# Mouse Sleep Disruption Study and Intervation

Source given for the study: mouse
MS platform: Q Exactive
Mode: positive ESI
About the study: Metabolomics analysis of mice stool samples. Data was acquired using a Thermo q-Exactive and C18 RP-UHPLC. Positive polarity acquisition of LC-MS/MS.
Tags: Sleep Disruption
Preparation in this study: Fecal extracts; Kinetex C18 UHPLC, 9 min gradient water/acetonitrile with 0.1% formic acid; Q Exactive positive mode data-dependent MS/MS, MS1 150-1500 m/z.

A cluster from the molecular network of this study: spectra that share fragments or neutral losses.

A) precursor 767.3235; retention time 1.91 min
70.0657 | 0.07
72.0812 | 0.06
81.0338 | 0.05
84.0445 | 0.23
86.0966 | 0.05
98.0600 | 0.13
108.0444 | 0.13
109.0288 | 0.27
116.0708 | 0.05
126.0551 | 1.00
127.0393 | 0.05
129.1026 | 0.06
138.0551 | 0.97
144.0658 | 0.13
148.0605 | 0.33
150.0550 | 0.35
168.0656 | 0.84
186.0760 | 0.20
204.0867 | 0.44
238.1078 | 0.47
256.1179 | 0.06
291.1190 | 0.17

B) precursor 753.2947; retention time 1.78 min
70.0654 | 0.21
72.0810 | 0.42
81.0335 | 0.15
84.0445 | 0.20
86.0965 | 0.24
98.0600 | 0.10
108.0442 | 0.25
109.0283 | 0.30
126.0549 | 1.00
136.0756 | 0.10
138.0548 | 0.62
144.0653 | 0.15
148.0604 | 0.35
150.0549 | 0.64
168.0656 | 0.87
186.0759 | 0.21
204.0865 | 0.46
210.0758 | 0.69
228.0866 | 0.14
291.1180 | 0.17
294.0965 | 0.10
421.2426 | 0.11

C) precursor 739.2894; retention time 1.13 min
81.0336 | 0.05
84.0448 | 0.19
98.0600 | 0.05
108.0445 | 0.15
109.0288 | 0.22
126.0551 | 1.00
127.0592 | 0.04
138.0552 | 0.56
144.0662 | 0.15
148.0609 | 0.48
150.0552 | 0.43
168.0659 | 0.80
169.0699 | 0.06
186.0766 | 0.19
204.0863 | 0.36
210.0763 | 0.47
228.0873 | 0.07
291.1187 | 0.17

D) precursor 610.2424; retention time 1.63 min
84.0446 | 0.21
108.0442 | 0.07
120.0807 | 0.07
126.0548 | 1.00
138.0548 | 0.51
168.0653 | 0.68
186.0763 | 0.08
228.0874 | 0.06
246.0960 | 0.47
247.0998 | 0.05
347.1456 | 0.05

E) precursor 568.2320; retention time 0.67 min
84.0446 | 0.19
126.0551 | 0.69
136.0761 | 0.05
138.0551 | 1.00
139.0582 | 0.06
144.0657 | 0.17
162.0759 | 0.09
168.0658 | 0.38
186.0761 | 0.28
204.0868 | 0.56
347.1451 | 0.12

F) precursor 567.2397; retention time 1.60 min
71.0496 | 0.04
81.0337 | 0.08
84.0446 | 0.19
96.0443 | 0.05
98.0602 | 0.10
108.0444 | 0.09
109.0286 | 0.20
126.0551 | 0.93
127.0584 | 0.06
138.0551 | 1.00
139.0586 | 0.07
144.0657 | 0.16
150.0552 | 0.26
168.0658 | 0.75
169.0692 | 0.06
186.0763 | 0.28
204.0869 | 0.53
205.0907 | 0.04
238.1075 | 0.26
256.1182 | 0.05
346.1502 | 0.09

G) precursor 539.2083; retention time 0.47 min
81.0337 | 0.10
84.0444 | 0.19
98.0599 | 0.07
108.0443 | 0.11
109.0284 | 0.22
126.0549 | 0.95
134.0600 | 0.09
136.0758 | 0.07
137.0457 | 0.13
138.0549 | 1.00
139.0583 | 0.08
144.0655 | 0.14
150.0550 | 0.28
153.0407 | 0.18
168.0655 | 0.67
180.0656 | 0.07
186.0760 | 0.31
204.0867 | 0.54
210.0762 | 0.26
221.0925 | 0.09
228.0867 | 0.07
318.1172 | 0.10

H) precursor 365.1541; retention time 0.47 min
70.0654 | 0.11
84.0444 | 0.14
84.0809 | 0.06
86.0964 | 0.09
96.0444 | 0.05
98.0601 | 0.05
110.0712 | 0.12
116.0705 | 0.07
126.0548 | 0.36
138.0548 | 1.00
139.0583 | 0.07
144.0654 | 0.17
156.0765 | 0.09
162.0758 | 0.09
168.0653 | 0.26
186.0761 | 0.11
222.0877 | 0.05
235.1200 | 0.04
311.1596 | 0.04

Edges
F vs G: delta m/z 28.0314, +C2H4
C vs G: delta m/z 200.0812, +C8H12N2O4
B vs G: delta m/z 214.0864, +C10H14O5
A vs F: delta m/z 200.0839, +C8H12N2O4
E vs F: delta m/z 0.9923, +N -CH
D vs E: delta m/z 42.0104, +C2H2O
E vs H: delta m/z 203.0779, +C8H13NO5

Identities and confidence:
G: Level 3: C21H34N2O14 | [M+H]+ | (NAG)(DAM)-None or isomer | CC(=O)NC1C(OC2C(COC(C)=O)OC(O)C(NC(C)=O)C2OC(C)C(=O)O)OC(CO)C(O)C1O
F: Peaks explained: 138.0551 C7H8NO2+, 126.0551 C6H8NO2+. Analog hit: (NAG)(DAM)-None | CC(=O)NC1C(OC2C(COC(C)=O)OC(O)C(NC(C)=O)C2OC(C)C(=O)O)OC(CO)C(O)C1O | [M+H]+ | delta +28.0313 | +C2H4. Ion C23H39N2O14+, neutral C23H38N2O14. The scaffold is a hypothesis.
C: Ion C29H47N4O18+, likely [M+H]+ of C29H46N4O18; structure open. Class: Carboxylic acids and derivatives.
B: Precursor ion composition C31H49N2O19+; no structure assigned.
A: Formula only (level 4): C31H50N4O18, [M+H]+.
E: Assigned ions: 204.0868 C8H14NO5+, 186.0761 C8H12NO4+, 168.0658 C8H10NO3+, 138.0551 C7H8NO2+, 126.0551 C6H8NO2+, 84.0446 C4H6NO+. Ion C22H38N3O14+, likely [M+H]+ of C22H37N3O14; structure open. Confidence 0.99.
D: Main product ions: 168.0653 C8H10NO3+, 126.0548 C6H8NO2+. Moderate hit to (DAG)(NAM)-A, CC(=O)NC1C(OC2C(CO)OC(O)C(NC(C)=O)C2OC(C)C(=O)NC(C)C(=O)O)OC(COC(C)=O)C(O)C1O; C24H39N3O15 as [M+H]+. The formula is firmer than the structure.
H: Ion C14H25N2O9+, likely [M+H]+ of C14H24N2O9; structure open. Confidence 0.97.
